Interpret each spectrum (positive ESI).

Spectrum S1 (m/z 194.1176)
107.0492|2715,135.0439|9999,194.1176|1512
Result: The ion is C11H16NO2+. It comes off at 35 s.
Assigned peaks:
- 107.0492 C7H7O+ (loss of C4H9NO)
- 135.0439 C8H7O2+ (loss of C3H9N)
- 194.1176 C11H16NO2+ precursor

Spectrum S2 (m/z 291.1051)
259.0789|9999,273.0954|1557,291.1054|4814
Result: The ion is C10H20NaO8+. It comes off at 36 s.
Assigned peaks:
- 259.0789 C9H16NaO7+ (loss of CH4O)
- 273.0954 C10H18NaO7+ (loss of H2O)
- 291.1054 C10H20NaO8+ precursor

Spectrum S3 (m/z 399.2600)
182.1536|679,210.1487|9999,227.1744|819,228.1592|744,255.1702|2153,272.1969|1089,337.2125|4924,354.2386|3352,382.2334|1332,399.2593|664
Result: C19H35N4O5+; most likely C19H34N4O5 as [M+H]+. No structure assigned. Class: Carboxylic acids and derivatives. It comes off at 220 s.
Assigned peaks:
- 182.1536 C11H20NO+
- 210.1487 C12H20NO2+ (loss of C7H15N3O3)
- 227.1744 C12H23N2O2+ (loss of C7H12N2O3)
- 228.1592 C12H22NO3+ (loss of C7H13N3O2)
- 255.1702 C13H23N2O3+ (loss of C6H12N2O2)
- 272.1969 C13H26N3O3+ (loss of C6H9NO2)
- 337.2125 C18H29N2O4+ (loss of CH6N2O)
- 354.2386 C18H32N3O4+ (loss of CH3NO)
- 382.2334 C19H32N3O5+ (loss of NH3)
- 399.2593 C19H35N4O5+ precursor

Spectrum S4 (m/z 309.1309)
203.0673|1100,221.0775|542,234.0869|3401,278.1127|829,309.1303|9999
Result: The ion is C14H22NaO6+. It comes off at 280 s.
Assigned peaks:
- 203.0673 C10H12NaO3+ (loss of C4H10O3)
- 221.0775 C10H14NaO4+ (loss of C4H8O2)
- 234.0869 C11H15NaO4+•
- 278.1127 C13H19NaO5+•
- 309.1303 C14H22NaO6+ precursor
Chance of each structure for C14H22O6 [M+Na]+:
- COc1cc(CCCO)cc(OC)c1OC(CO)CO (0.14)
- something else (0.86)

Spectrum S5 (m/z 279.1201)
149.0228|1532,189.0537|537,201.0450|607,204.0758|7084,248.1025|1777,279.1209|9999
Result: C13H20NaO5+; most likely C13H20O5 as [M+Na]+. No structure assigned. It comes off at 330 s.
Assigned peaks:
- 149.0228 C8H5O3+ (loss of C5H15NaO2)
- 204.0758 C10H13NaO3+•
- 248.1025 C12H17NaO4+•
- 279.1209 C13H20NaO5+ precursor
Chance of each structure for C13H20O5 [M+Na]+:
- 2-[4-(3-Hydroxypropyl)-2-methoxyphenoxy]-1,3-propanediol, COc1cc(CCCO)ccc1OC(CO)CO (0.29)
- something else (0.71)

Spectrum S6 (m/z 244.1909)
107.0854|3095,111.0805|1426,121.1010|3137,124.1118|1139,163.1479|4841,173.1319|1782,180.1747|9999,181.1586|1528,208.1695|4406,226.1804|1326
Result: C13H26NO3+; most likely C13H25NO3 as [M+H]+. No structure assigned. Class: Fatty Acyls. It comes off at 355 s.
Assigned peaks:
- 107.0854 C8H11+ (loss of C5H15NO3)
- 111.0805 C7H11O+ (loss of C6H15NO2)
- 121.1010 C9H13+ (loss of C4H13NO3)
- 124.1118 C8H14N+ (loss of C5H12O3)
- 163.1479 C12H19+ (loss of CH7NO3)
- 173.1319 C13H17+ (loss of H9NO3)
- 180.1747 C12H22N+ (loss of CH2O2 + H2O)
- 181.1586 C12H21O+ (loss of CH5NO2)
- 208.1695 C13H22NO+ (loss of 2 H2O)
- 226.1804 C13H24NO2+ (loss of H2O)
Chance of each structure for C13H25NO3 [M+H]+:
- 13-amino-13-oxotridecanoic acid, NC(=O)CCCCCCCCCCCC(=O)O (in silico) (0.18)
- 12-(methylamino)-12-oxododecanoic acid, CNC(=O)CCCCCCCCCCC(=O)O (0.03)
- something else (0.79)

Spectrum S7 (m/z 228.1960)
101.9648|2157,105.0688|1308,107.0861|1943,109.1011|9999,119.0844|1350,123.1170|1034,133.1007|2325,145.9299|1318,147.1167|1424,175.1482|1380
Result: The ion is C13H26NO2+. It comes off at 396 s.
Assigned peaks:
- 105.0688 C8H9+ (loss of C5H17NO2)
- 107.0861 C8H11+ (loss of C5H15NO2)
- 109.1011 C8H13+ (loss of C5H13NO2)
- 123.1170 C9H15+ (loss of C4H11NO2)
- 133.1007 C10H13+ (loss of C3H13NO2)
- 147.1167 C11H15+ (loss of C2H11NO2)
- 175.1482 C13H19+ (loss of 2 H2O + NH3)

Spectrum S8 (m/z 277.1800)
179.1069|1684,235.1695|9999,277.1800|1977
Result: The ion is C17H25O3+. It comes off at 573 s.
Assigned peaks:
- 179.1069 C11H15O2+ (loss of C6H10O)
- 235.1695 C15H23O2+ (loss of C2H2O)
- 277.1800 C17H25O3+ precursor

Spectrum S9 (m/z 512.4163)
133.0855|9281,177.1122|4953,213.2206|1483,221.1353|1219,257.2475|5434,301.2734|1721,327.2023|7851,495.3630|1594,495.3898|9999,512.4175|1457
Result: C26H58NO8+; most likely C26H54O8 as [M+NH4]+. No structure assigned. Class: Organooxygen compounds. It comes off at 641 s.
Assigned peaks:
- 133.0855 C6H13O3+
- 177.1122 C8H17O4+
- 213.2206 C14H29O+
- 257.2475 C16H33O2+
- 327.2023 C14H31O8+ (loss of C12H27N)
- 495.3898 C26H55O8+ (loss of NH3)
- 512.4175 C26H58NO8+ precursor
Chance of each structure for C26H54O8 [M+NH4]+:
- Dodecylheptaglycol, CCCCCCCCCCCCOCCOCCOCCOCCOCCOCCOCCO (0.18)
- CCCCCCCCCCC(C)OCCOCCOCCOCCOCCOCCOCCO (in silico) (0.07)
- CCCCCCCC(CCCC)OCCOCCOCCOCCOCCOCCOCCO (0.06)
- something else (0.69)

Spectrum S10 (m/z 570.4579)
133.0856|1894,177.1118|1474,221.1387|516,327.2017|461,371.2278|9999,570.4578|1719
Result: C29H64NO9+; most likely C29H60O9 as [M+NH4]+. No structure assigned. Class: Organooxygen compounds. It comes off at 663 s.
Assigned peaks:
- 133.0856 C6H13O3+
- 177.1118 C8H17O4+
- 221.1387 C10H21O5+
- 327.2017 C14H31O8+
- 371.2278 C16H35O9+ (loss of C13H29N)
- 570.4578 C29H64NO9+ precursor
Chance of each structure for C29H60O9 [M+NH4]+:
- CCCCCCCCCCCC(C)OCCOCCOCCOCCOCCOCCOCCOCCO (0.23)
- CCCCCCCCCCCCCOCCOCCOCCOCCOCCOCCOCCOCCO (0.06)
- CCCCCCC(CCCCCC)OCCOCCOCCOCCOCCOCCOCCOCCO (in silico) (0.03)
- something else (0.68)

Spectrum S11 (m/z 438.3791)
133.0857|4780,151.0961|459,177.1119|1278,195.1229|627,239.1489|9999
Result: C23H52NO6+; most likely C23H48O6 as [M+NH4]+. No structure assigned. Class: Organooxygen compounds. It comes off at 665 s.
Assigned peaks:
- 151.0961 C6H15O4+
- 195.1229 C8H19O5+
- 239.1489 C10H23O6+ (loss of C13H29N)
Chance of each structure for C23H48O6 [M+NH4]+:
- 2-[2-[2-[2-(2-tridecoxyethoxy)ethoxy]ethoxy]ethoxy]ethanol, CCCCCCCCCCCCCOCCOCCOCCOCCOCCO (0.13)
- CCCCCCCCCCCC(C)OCCOCCOCCOCCOCCO (in silico) (0.12)
- something else (0.75)

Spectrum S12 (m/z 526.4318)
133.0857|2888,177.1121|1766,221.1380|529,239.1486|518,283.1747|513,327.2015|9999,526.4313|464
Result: C27H60NO8+; most likely C27H56O8 as [M+NH4]+. No structure assigned. Class: Organooxygen compounds. It comes off at 665 s.
Assigned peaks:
- 239.1486 C10H23O6+
- 283.1747 C12H27O7+
- 327.2015 C14H31O8+ (loss of C13H29N)
- 526.4313 C27H60NO8+ precursor

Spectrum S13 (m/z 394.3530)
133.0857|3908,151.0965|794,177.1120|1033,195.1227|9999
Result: C21H48NO5+; most likely C21H44O5 as [M+NH4]+. No structure assigned. Class: Organooxygen compounds. It comes off at 667 s.
Assigned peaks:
- 151.0965 C6H15O4+
- 195.1227 C8H19O5+ (loss of C13H29N)
Chance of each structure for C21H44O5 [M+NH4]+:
- 2-[2-[2-(2-tridecoxyethoxy)ethoxy]ethoxy]ethanol, CCCCCCCCCCCCCOCCOCCOCCOCCO (0.43)
- 2-[2-[2-(2-tridecan-7-yloxyethoxy)ethoxy]ethoxy]ethanol, CCCCCCC(CCCCCC)OCCOCCOCCOCCO (0.03)
- CCCCCCCCCCCC(C)OCCOCCOCCOCCO (in silico) (0.03)
- something else (0.51)

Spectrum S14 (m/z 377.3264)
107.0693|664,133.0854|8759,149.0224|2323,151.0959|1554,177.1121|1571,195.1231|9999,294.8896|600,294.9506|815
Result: C21H45O5+; most likely C21H44O5 as [M+H]+. No structure assigned. It comes off at 667 s.
Assigned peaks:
- 107.0693 C4H11O3+
- 151.0959 C6H15O4+
- 195.1231 C8H19O5+ (loss of C13H26)
Chance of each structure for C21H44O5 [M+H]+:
- 2-[2-[2-(2-tridecoxyethoxy)ethoxy]ethoxy]ethanol, CCCCCCCCCCCCCOCCOCCOCCOCCO (0.45)
- 2-[2-[2-[2-(11-methyldodecoxy)ethoxy]ethoxy]ethoxy]ethanol, CC(C)CCCCCCCCCCOCCOCCOCCOCCO (0.06)
- something else (0.49)

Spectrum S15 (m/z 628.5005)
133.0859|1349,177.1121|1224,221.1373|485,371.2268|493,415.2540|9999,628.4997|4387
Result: C32H70NO10+; most likely C32H66O10 as [M+NH4]+. No structure assigned. It comes off at 691 s.
Assigned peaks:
- 133.0859 C6H13O3+
- 177.1121 C8H17O4+
- 221.1373 C10H21O5+
- 371.2268 C16H35O9+
- 415.2540 C18H39O10+
- 628.4997 C32H70NO10+ precursor
Chance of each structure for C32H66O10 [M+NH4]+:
- CCCCCCCCCCCCCCOCCOCCOCCOCCOCCOCCOCCOCCOCCO (0.39)
- CCCCCCCCCCCCC(C)OCCOCCOCCOCCOCCOCCOCCOCCOCCO (in silico) (0.04)
- something else (0.57)

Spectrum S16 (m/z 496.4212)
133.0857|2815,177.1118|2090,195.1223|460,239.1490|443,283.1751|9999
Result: C26H58NO7+; most likely C26H54O7 as [M+NH4]+. No structure assigned. Class: Organooxygen compounds. It comes off at 695 s.
Assigned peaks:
- 195.1223 C8H19O5+
- 239.1490 C10H23O6+
- 283.1751 C12H27O7+
Chance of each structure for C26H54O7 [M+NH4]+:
- 3,6,9,12,15,18-Hexaoxadotriacontan-1-ol, CCCCCCCCCCCCCCOCCOCCOCCOCCOCCOCCO (0.43)
- CCCCCCCCCCCCC(C)OCCOCCOCCOCCOCCOCCO (in silico) (0.07)
- something else (0.50)

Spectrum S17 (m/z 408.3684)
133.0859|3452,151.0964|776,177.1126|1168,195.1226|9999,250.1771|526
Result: C22H50NO5+; most likely C22H46O5 as [M+NH4]+. No structure assigned. Class: Organooxygen compounds. It comes off at 704 s.
Assigned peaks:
- 151.0964 C6H15O4+
- 195.1226 C8H19O5+
Chance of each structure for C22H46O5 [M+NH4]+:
- 2-[2-[2-(2-tetradecoxyethoxy)ethoxy]ethoxy]ethanol, CCCCCCCCCCCCCCOCCOCCOCCOCCO (0.47)
- CCCCCCCCCCC(C)CCOCCOCCOCCOCCO (in silico) (0.03)
- something else (0.50)

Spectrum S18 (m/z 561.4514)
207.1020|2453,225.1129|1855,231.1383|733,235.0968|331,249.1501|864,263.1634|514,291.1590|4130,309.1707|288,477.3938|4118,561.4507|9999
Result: C35H61O5+; most likely C35H60O5 as [M+H]+. No structure assigned. It comes off at 723 s.
Assigned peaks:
- 207.1020 C12H15O3+
- 225.1129 C12H17O4+
- 231.1383 C15H19O2+
- 235.0968 C13H15O4+
- 263.1634 C16H23O3+
- 291.1590 C17H23O4+
- 309.1707 C17H25O5+
- 477.3938 C30H53O4+ (loss of C5H8O)
- 561.4507 C35H61O5+ precursor

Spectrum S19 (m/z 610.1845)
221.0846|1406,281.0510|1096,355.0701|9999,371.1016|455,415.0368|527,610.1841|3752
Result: No annotation. It comes off at 727 s.

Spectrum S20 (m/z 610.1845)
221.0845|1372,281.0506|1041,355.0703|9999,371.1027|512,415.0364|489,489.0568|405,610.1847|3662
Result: Not annotated. It comes off at 728 s.

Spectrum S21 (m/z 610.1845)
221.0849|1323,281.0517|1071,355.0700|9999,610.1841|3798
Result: No confident match or formula. It comes off at 730 s.

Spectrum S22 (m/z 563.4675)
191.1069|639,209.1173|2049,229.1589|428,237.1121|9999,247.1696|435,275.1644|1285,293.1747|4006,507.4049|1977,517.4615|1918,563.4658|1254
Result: Ion formula probably C35H63O5+. It comes off at 751 s.
Assigned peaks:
- 191.1069 C12H15O2+
- 209.1173 C12H17O3+
- 229.1589 C16H21O+
- 237.1121 C13H17O4+
- 247.1696 C16H23O2+
- 275.1644 C17H23O3+
- 293.1747 C17H25O4+
- 507.4049 C31H55O5+ (loss of C4H8)
- 517.4615 C34H61O3+ (loss of CH2O2)
- 563.4658 C35H63O5+ precursor

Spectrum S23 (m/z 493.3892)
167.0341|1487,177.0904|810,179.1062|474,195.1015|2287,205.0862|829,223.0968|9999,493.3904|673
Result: Ion formula probably C30H53O5+. It comes off at 802 s.
Assigned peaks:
- 167.0341 C8H7O4+
- 177.0904 C11H13O2+
- 179.1062 C11H15O2+
- 195.1015 C11H15O3+
- 205.0862 C12H13O3+
- 223.0968 C12H15O4+
- 493.3904 C30H53O5+ precursor

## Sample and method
MS platform: Shimadzu 9030 QTOF mass spectrometer
Time: 5 days
Medium: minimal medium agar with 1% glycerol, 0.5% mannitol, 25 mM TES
Run type: medium control
Treatment: catechol
Dose: 100 µM
Data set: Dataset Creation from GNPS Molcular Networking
